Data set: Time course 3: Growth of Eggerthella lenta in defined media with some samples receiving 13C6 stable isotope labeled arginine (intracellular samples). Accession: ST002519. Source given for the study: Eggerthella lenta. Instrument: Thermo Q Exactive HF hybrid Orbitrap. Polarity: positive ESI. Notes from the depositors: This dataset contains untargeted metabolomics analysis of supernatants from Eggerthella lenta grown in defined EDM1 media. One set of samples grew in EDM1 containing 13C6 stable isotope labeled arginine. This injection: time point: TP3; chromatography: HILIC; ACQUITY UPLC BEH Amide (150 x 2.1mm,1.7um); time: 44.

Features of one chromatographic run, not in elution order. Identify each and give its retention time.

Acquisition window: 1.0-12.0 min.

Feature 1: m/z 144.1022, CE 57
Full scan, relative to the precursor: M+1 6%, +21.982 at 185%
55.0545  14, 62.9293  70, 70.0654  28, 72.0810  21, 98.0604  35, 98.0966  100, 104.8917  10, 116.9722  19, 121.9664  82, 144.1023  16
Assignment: Ion formula C7H14NO2+; adduct and structure open. Estimated probability 0.93. Elutes at 6.7 min.
Annotated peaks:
55.0545: C4H7+ (C3H7NO2 lost)
70.0654: C4H8N+ (C3H6O2 lost)
72.0810: C4H10N+ (C3H4O2 lost)
98.0604: C5H8NO+ (C2H6O lost)
98.0966: C6H12N+ (CH2O2 lost)
144.1023: C7H14NO2+ precursor

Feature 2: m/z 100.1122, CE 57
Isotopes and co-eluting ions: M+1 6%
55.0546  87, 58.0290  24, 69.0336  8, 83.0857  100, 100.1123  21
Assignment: Ion formula C6H14N+; adduct and structure open. Estimated probability 1.00. Elutes at 5.0 min.
Annotated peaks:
55.0546: C4H7+ (C2H7N lost)
83.0857: C6H11+ (NH3 lost)
100.1123: C6H14N+ precursor

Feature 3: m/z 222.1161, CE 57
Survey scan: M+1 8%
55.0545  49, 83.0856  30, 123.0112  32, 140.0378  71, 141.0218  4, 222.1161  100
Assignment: Ion formula C9H20NO3S+; adduct and structure open. Likely class: Organic sulfonic acids and derivatives. Estimated probability 1.00. Elutes at 5.7 min.
Annotated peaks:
55.0545: C4H7+
83.0856: C6H11+
123.0112: C3H7O3S+ (C6H13N lost)
140.0378: C3H10NO3S+ (C6H10 lost)
222.1161: C9H20NO3S+ precursor

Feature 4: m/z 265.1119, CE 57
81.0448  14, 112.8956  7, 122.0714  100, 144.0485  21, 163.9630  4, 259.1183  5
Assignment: Ion formula C12H17N4OS+; adduct and structure open. Estimated probability 1.00. Elutes at 6.8 min.
Annotated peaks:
81.0448: C4H5N2+
122.0714: C6H8N3+
144.0485: C6H10NOS+

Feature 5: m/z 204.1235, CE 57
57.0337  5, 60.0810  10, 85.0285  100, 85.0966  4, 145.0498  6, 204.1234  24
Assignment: Ion formula C9H18NO4+; adduct and structure open. Likely class: Carboxylic acids and derivatives. Estimated probability 1.00. Elutes at 7.1 min.
Annotated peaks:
57.0337: C3H5O+
60.0810: C3H10N+
85.0285: C4H5O2+
145.0498: C6H9O4+ (C3H9N lost)
204.1234: C9H18NO4+ precursor
